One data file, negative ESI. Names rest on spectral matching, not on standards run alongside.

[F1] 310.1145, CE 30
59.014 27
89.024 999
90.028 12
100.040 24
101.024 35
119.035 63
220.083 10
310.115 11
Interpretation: Ion formula probably C11H20NO9-. (p = 0.70). tR 0.9 min.

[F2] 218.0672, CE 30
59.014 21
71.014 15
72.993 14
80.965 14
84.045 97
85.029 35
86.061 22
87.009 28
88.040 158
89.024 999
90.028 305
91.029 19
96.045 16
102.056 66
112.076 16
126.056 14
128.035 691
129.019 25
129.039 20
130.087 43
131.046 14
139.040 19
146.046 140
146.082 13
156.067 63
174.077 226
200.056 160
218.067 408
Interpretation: Composition C8H12NO6-; not identified further. (p = 0.98). tR 0.9 min.

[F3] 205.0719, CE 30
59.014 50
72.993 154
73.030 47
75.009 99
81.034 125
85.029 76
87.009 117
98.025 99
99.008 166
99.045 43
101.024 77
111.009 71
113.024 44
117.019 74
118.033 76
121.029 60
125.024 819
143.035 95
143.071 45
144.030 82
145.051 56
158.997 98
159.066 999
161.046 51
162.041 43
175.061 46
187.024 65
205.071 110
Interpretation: Composition C8H13O6-; not identified further. (p = 1.00). tR 0.9 min.

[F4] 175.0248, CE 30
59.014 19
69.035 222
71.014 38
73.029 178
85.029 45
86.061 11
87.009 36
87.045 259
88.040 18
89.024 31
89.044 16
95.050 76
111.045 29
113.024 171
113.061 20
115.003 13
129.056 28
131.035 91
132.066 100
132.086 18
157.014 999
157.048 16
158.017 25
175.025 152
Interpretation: Tricarballylic acid, C6H8O6, [M-H]-, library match (level 2). SMILES O=C(O)CC(CC(=O)O)C(=O)O. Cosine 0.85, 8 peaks. tR 0.9 min.

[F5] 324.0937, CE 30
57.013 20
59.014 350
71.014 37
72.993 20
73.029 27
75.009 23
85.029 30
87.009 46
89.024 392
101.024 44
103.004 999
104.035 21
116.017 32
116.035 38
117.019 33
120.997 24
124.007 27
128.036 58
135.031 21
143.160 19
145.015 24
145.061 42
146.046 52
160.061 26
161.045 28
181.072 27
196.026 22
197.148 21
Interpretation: Composition C11H18NO10-; not identified further. (p = 0.96). tR 0.9 min.

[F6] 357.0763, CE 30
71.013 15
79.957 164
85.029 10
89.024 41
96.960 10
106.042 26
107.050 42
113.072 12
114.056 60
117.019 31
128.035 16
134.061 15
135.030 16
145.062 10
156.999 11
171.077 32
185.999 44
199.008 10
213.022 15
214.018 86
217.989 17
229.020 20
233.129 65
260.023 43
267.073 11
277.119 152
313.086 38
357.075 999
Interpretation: Ion C14H17N2O7S-, likely [M-H]- of C14H18N2O7S; structure open. Class: Carboxylic acids and derivatives. (p = 0.96). tR 0.9 min.
Structure candidates for C14H18N2O7S [M-H]-, most likely first: NC(Cc1ccc(OS(=O)(=O)O)cc1)C(=O)N1CCCC1C(=O)O (in silico) (0.19); not listed (0.81)

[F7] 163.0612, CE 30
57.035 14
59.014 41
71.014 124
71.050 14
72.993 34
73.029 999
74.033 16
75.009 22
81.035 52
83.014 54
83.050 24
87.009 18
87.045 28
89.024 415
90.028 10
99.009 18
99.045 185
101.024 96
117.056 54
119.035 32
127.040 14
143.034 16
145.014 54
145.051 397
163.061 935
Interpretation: Fragments: 145.051 C6H9O4-, 89.024 C3H5O3-, 73.029 C3H5O2-. Composition C6H11O5-; not identified further. (p = 1.00). tR 0.9 min.

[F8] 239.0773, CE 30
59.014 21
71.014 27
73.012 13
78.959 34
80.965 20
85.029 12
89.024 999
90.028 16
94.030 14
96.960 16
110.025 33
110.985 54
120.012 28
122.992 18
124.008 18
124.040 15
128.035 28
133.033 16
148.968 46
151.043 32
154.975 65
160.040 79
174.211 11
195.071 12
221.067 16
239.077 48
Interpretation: Composition C8H15O8-; not identified further. (p = 0.95). tR 0.9 min.

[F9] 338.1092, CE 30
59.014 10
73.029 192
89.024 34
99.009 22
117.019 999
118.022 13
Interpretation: Fragments: 117.019 C4H5O4-, 73.029 C3H5O2-. Ion formula probably C12H20NO10-. (p = 0.58). tR 0.9 min.

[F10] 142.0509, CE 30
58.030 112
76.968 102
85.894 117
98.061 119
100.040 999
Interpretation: Assigned ions: 100.040 C4H6NO2-, 98.061 C5H8NO-. Ion C6H8NO3-, likely [M-H]- of C6H9NO3; structure open. Class: Carboxylic acids and derivatives. (p = 0.98). tR 0.9 min.
Structure candidates for C6H9NO3 [M-H]-, most likely first: 1-acetylazetidine-2-carboxylic acid, CC(=O)N1CCC1C(=O)O (0.11); 1-acetamidocyclopropane-1-carboxylic acid, CC(=O)NC1(C(=O)O)CC1 (0.06); 2-acetamidobut-2-enoic acid, CC=C(NC(C)=O)C(=O)O (0.04); not listed (0.79)

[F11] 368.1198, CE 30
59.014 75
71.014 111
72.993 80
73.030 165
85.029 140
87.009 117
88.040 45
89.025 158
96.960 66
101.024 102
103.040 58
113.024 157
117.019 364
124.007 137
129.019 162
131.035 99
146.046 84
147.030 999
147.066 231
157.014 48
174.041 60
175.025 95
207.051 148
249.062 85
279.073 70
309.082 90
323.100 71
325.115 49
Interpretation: Fragment formulas: 147.030 C5H7O5-, 117.019 C4H5O4-. Ion formula probably C13H22NO11-. (p = 0.59). tR 0.9 min.

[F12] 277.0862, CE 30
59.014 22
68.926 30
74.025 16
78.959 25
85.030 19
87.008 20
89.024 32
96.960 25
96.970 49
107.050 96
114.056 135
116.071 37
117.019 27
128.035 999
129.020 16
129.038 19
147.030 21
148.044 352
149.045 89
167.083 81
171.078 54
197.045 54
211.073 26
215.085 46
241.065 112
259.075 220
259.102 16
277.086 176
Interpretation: Formula C10H18N2O5S, ion [M-H]-. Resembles gamma-Glutamylmethionine (C(=O)(O)C(N)CCC(=O)NC(CCSC)C(=O)O) but not peak for peak; possibly an isomer. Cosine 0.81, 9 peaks. tR 0.9 min.

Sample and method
Acquired on: Thermo Scientific Q Exactive Plus
Accession: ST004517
